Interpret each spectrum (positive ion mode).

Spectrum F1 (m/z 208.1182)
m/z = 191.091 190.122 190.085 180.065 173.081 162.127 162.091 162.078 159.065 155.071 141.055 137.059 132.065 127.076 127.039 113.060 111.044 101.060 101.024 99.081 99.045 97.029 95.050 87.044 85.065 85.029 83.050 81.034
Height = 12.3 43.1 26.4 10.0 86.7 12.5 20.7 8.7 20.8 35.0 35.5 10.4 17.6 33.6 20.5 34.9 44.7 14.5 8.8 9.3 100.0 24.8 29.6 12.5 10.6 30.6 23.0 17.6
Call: Ion formula C8H18NO5+; adduct and structure open. Eluted at 52 s.
Peak assignments: m/z 173.081 C8H13O4+ (loss of H2O + NH3) | m/z 159.065 C7H11O4+ (loss of CH7NO) | m/z 155.071 C8H11O3+ (loss of 2 H2O + NH3) | m/z 141.055 C7H9O3+ (loss of CH9NO2) | m/z 137.059 C8H9O2+ (loss of H9NO3) | m/z 127.076 C7H11O2+ (loss of CH7NO3) | m/z 127.039 C6H7O3+ (loss of C2H11NO2) | m/z 113.060 C6H9O2+ (loss of C2H9NO3) | m/z 111.044 C6H7O2+ (loss of C2H11NO3) | m/z 101.060 C5H9O2+ (loss of C3H9NO3) | m/z 101.024 C4H5O3+ (loss of C4H13NO2) | m/z 99.081 C6H11O+ (loss of C2H7NO4) | m/z 99.045 C5H7O2+ (loss of C3H11NO3) | m/z 97.029 C5H5O2+ (loss of C3H13NO3) | m/z 95.050 C6H7O+ (loss of C2H11NO4) | m/z 87.044 C4H7O2+ (loss of C4H11NO3) | m/z 85.065 C5H9O+ (loss of C3H9NO4) | m/z 85.029 C4H5O2+ (loss of C4H13NO3) | m/z 83.050 C5H7O+ (loss of C3H11NO4) | m/z 81.034 C5H5O+ (loss of C3H13NO4)

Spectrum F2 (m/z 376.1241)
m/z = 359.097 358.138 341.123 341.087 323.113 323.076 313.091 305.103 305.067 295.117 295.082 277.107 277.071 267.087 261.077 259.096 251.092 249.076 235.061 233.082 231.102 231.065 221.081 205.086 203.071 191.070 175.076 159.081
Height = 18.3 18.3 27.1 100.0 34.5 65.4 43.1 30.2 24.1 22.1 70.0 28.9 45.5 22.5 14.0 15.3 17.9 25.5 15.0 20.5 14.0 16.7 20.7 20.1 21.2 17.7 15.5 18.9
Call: Likely formula C15H18O10 ([M+NH4]+, ion C15H22NO10+). Eluted at 70 s.
Peak assignments: m/z 341.087 C15H17O9+ (loss of H2O + NH3) | m/z 305.067 C15H13O7+ (loss of H9NO3) | m/z 295.082 C14H15O7+ (loss of CH7NO3) | m/z 277.071 C14H13O6+ (loss of CH9NO4) | m/z 267.087 C13H15O6+ (loss of C2H7NO4) | m/z 261.077 C14H13O5+ (loss of CH9NO5) | m/z 251.092 C13H15O5+ (loss of C2H7NO5) | m/z 249.076 C13H13O5+ (loss of C2H9NO5) | m/z 235.061 C12H11O5+ (loss of C3H11NO5) | m/z 233.082 C13H13O4+ (loss of C2H9NO6) | m/z 231.102 C14H15O3+ (loss of CH7NO7) | m/z 231.065 C13H11O4+ (loss of C2H11NO6) | m/z 221.081 C12H13O4+ (loss of C3H9NO6) | m/z 205.086 C12H13O3+ (loss of C3H9NO7) | m/z 203.071 C12H11O3+ (loss of C3H11NO7) | m/z 191.070 C11H11O3+ (loss of C4H11NO7) | m/z 175.076 C11H11O2+ | m/z 159.081 C11H11O+

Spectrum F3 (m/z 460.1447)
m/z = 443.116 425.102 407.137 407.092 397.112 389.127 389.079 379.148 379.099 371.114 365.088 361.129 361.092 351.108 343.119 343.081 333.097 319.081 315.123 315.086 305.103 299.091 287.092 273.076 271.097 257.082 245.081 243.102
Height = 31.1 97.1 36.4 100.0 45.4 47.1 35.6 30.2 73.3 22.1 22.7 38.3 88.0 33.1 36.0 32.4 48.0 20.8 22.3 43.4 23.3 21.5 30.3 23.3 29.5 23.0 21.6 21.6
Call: No annotation. Eluted at 138 s.

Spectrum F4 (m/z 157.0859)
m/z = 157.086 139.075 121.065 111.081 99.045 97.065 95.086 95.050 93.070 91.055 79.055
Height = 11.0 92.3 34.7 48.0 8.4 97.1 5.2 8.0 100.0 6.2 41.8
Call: Likely formula C8H12O3 ([M+H]+, ion C8H13O3+). Eluted at 167 s.
Candidates for C8H12O3 [M+H]+, with the chance of each: 4-(3-oxobutyl)oxolan-2-one, CC(=O)CCC1COC(=O)C1, p=0.07 | 5-(3-oxobutyl)oxolan-2-one, CC(=O)CCC1CCC(=O)O1, p=0.07 | 5,5-dimethyl-3,3a,6,6a-tetrahydrofuro[3,2-b]furan-2-one, CC1(C)CC2OC(=O)CC2O1, p=0.06 | none of these, p=0.80
Peak assignments: m/z 139.075 C8H11O2+ (loss of H2O) | m/z 121.065 C8H9O+ (loss of 2 H2O) | m/z 111.081 C7H11O+ (loss of CH2O2) | m/z 99.045 C5H7O2+ (loss of C3H6O) | m/z 97.065 C6H9O+ (loss of C2H4O2) | m/z 95.086 C7H11+ (loss of CH2O3) | m/z 95.050 C6H7O+ (loss of C2H6O2) | m/z 93.070 C7H9+ (loss of CH2O2 + H2O) | m/z 91.055 C7H7+ (loss of CH6O3) | m/z 79.055 C6H7+ (loss of C2H6O3)

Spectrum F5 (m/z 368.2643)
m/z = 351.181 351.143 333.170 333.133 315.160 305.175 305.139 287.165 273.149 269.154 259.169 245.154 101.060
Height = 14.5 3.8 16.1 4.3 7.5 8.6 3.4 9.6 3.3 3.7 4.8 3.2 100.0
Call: Likely formula C17H34O7 ([M+NH4]+, ion C17H38NO7+). Eluted at 430 s.
Peak assignments: m/z 101.060 C5H9O2+

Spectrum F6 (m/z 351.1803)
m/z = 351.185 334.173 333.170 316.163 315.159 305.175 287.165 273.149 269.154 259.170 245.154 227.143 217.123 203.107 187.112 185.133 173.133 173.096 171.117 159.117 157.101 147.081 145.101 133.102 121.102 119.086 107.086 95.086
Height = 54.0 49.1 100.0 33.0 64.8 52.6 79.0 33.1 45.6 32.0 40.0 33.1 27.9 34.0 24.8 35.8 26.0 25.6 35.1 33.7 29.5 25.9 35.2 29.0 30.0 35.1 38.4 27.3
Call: Unassigned. Eluted at 438 s.

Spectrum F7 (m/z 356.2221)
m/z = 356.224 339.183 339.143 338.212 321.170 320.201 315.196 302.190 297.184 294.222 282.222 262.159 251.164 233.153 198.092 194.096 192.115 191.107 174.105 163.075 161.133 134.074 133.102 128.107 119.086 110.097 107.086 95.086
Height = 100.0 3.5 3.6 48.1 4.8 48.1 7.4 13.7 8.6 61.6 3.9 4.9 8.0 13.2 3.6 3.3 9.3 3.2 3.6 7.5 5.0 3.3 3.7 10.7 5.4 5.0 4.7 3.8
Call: Ion formula C22H30NO3+; adduct and structure open. Eluted at 546 s.
Peak assignments: m/z 356.224 C22H30NO3+ precursor | m/z 338.212 C22H28NO2+ (loss of H2O) | m/z 320.201 C22H26NO+ (loss of 2 H2O) | m/z 315.196 C20H27O3+ (loss of C2H3N) | m/z 294.222 C21H28N+ (loss of CH2O3) | m/z 282.222 C20H28N+ (loss of C2H2O3) | m/z 262.159 C19H20N+ (loss of C3H10O3) | m/z 233.153 C15H21O2+ (loss of C7H9NO) | m/z 198.092 C13H12NO+ (loss of C9H18O2) | m/z 194.096 C14H12N+ (loss of C8H18O3) | m/z 192.115 C12H16O2+• | m/z 191.107 C12H15O2+ (loss of C10H15NO) | m/z 163.075 C10H11O2+ (loss of C12H19NO) | m/z 161.133 C12H17+ (loss of C10H13NO3) | m/z 133.102 C10H13+ | m/z 128.107 C7H14NO+ | m/z 119.086 C9H11+ | m/z 110.097 C7H12N+ | m/z 107.086 C8H11+ | m/z 95.086 C7H11+

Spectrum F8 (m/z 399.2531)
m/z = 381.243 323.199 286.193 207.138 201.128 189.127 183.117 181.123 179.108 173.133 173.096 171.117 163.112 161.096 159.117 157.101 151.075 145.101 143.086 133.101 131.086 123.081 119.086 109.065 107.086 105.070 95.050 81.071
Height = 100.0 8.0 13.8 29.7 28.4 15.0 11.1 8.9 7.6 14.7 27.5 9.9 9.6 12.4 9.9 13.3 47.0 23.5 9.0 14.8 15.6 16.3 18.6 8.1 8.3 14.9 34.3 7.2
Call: Ion formula C25H35O4+; adduct and structure open. Eluted at 579 s.
Peak assignments: m/z 381.243 C25H33O3+ (loss of H2O) | m/z 207.138 C13H19O2+ (loss of C12H16O2) | m/z 201.128 C14H17O+ (loss of C11H18O3) | m/z 189.127 C13H17O+ | m/z 183.117 C14H15+ | m/z 181.123 C11H17O2+ | m/z 179.108 C11H15O2+ | m/z 173.133 C13H17+ | m/z 171.117 C13H15+ | m/z 163.112 C11H15O+ | m/z 161.096 C11H13O+ | m/z 159.117 C12H15+ | m/z 151.075 C9H11O2+ | m/z 143.086 C11H11+ | m/z 133.101 C10H13+ | m/z 131.086 C10H11+ | m/z 123.081 C8H11O+ | m/z 119.086 C9H11+ | m/z 109.065 C7H9O+ | m/z 107.086 C8H11+ | m/z 105.070 C8H9+ | m/z 95.050 C6H7O+ | m/z 81.071 C6H9+

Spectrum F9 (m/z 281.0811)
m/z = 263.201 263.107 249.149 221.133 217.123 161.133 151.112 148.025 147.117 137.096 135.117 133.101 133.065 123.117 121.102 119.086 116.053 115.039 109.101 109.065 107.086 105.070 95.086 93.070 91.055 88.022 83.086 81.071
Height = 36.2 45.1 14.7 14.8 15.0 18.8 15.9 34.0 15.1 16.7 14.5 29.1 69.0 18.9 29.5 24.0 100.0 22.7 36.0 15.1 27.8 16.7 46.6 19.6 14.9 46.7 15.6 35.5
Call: Likely formula C10H20N2OS3 ([M+H]+, ion C10H21N2OS3+). Eluted at 590 s.
Candidates for C10H20N2OS3 [M+H]+, with the chance of each: S-(diethylcarbamothioylsulfanyl) N,N-diethylcarbamothioate, CCN(CC)C(=O)SSC(=S)N(CC)CC, p=0.26 | none of these, p=0.74
Peak assignments: m/z 151.112 C10H15O+ (loss of H6N2S3) | m/z 148.025 C5H10NS2+ (loss of C5H11NOS) | m/z 137.096 C9H13O+ (loss of CH8N2S3) | m/z 135.117 C10H15+ (loss of H6N2OS3) | m/z 133.101 C10H13+ (loss of H8N2OS3) | m/z 133.065 C9H9O+ (loss of CH12N2S3) | m/z 123.117 C9H15+ (loss of CH6N2OS3) | m/z 121.102 C9H13+ (loss of CH8N2OS3) | m/z 119.086 C9H11+ (loss of CH10N2OS3) | m/z 116.053 C5H10NS+ (loss of C5H11NOS2) | m/z 109.101 C8H13+ (loss of C2H8N2OS3) | m/z 109.065 C7H9O+ (loss of C3H12N2S3) | m/z 107.086 C8H11+ (loss of C2H10N2OS3) | m/z 105.070 C8H9+ (loss of C2H12N2OS3) | m/z 95.086 C7H11+ (loss of C3H10N2OS3) | m/z 93.070 C7H9+ (loss of C3H12N2OS3) | m/z 91.055 C7H7+ (loss of C3H14N2OS3) | m/z 88.022 C3H6NS+ (loss of C7H15NOS2) | m/z 83.086 C6H11+ (loss of C4H10N2OS3) | m/z 81.071 C6H9+

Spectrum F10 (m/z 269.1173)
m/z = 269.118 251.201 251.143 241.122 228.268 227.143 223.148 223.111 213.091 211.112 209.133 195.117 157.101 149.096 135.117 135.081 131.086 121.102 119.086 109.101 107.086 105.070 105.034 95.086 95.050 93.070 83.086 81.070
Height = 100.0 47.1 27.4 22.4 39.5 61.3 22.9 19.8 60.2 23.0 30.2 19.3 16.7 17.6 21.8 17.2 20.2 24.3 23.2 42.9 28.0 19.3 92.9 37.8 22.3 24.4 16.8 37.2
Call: Ion formula C17H17O3+; adduct and structure open. Eluted at 592 s.
Candidates for C17H16O3 [M+H]+, with the chance of each: Eugenyl benzoate, C=CCc1ccc(OC(=O)c2ccccc2)c(OC)c1, p=0.13 | none of these, p=0.87
Peak assignments: m/z 269.118 C17H17O3+ precursor | m/z 241.122 C16H17O2+ (loss of CO) | m/z 213.091 C14H13O2+ (loss of C3H4O) | m/z 211.112 C15H15O+ (loss of C2H2O2) | m/z 195.117 C15H15+ (loss of C2H2O3) | m/z 149.096 C10H13O+ (loss of C7H4O2) | m/z 135.081 C9H11O+ (loss of C8H6O2) | m/z 131.086 C10H11+ (loss of C7H6O3) | m/z 121.102 C9H13+ (loss of C8H4O3) | m/z 119.086 C9H11+ (loss of C8H6O3) | m/z 107.086 C8H11+ (loss of C9H6O3) | m/z 105.070 C8H9+ (loss of C9H8O3) | m/z 105.034 C7H5O+ (loss of C10H12O2) | m/z 95.086 C7H11+ (loss of C10H6O3) | m/z 95.050 C6H7O+ (loss of C11H10O2) | m/z 93.070 C7H9+ (loss of C10H8O3) | m/z 83.086 C6H11+ (loss of C11H6O3) | m/z 81.070 C6H9+ (loss of C11H8O3)

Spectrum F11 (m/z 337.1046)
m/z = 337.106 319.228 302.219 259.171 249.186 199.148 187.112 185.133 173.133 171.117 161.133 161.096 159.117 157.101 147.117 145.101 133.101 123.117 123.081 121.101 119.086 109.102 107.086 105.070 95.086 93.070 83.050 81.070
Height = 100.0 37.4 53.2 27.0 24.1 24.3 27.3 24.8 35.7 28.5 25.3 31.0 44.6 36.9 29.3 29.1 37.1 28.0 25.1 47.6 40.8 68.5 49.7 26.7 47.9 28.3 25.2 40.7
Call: Ion formula C18H18NaO5+; adduct and structure open. This ion alone may not settle the call. Eluted at 596 s.
Peak assignments: m/z 337.106 C18H18NaO5+ precursor | m/z 187.112 C13H15O+ (loss of C5H3NaO4) | m/z 185.133 C14H17+ (loss of C4HNaO5) | m/z 171.117 C13H15+ (loss of C5H3NaO5) | m/z 161.096 C11H13O+ (loss of C7H5NaO4) | m/z 159.117 C12H15+ (loss of C6H3NaO5) | m/z 147.117 C11H15+ (loss of C7H3NaO5) | m/z 133.101 C10H13+ | m/z 123.081 C8H11O+ | m/z 121.101 C9H13+ | m/z 119.086 C9H11+ | m/z 109.102 C8H13+ | m/z 107.086 C8H11+ | m/z 105.070 C8H9+ | m/z 95.086 C7H11+ | m/z 93.070 C7H9+ | m/z 83.050 C5H7O+ | m/z 81.070 C6H9+

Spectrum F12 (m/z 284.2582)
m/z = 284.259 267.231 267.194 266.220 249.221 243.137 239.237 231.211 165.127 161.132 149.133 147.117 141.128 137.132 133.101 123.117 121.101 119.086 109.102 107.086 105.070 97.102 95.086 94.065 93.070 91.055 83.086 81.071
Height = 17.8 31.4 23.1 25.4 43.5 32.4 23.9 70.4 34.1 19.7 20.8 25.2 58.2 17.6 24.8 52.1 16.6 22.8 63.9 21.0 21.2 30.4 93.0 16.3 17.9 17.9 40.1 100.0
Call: Ion formula C17H34NO2+; adduct and structure open. Eluted at 616 s.
Peak assignments: m/z 284.259 C17H34NO2+ precursor | m/z 231.211 C17H27+ (loss of 2 H2O + NH3) | m/z 149.133 C11H17+ (loss of C6H17NO2) | m/z 147.117 C11H15+ (loss of C6H19NO2) | m/z 141.128 C9H17O+ (loss of C8H17NO) | m/z 137.132 C10H17+ (loss of C7H17NO2) | m/z 133.101 C10H13+ (loss of C7H21NO2) | m/z 123.117 C9H15+ (loss of C8H19NO2) | m/z 121.101 C9H13+ (loss of C8H21NO2) | m/z 119.086 C9H11+ (loss of C8H23NO2) | m/z 109.102 C8H13+ (loss of C9H21NO2) | m/z 107.086 C8H11+ (loss of C9H23NO2) | m/z 105.070 C8H9+ (loss of C9H25NO2) | m/z 97.102 C7H13+ (loss of C10H21NO2) | m/z 95.086 C7H11+ (loss of C10H23NO2) | m/z 94.065 C6H8N+ (loss of C11H26O2) | m/z 93.070 C7H9+ (loss of C10H25NO2) | m/z 91.055 C7H7+ (loss of C10H27NO2) | m/z 83.086 C6H11+ | m/z 81.071 C6H9+

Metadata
Source given for the study: environmental samples
Mass spectrometer: Q Exactive
Preparation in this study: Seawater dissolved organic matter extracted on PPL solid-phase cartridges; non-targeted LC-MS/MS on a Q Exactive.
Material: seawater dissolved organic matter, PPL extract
Extract: PPL solid-phase extraction
Setting: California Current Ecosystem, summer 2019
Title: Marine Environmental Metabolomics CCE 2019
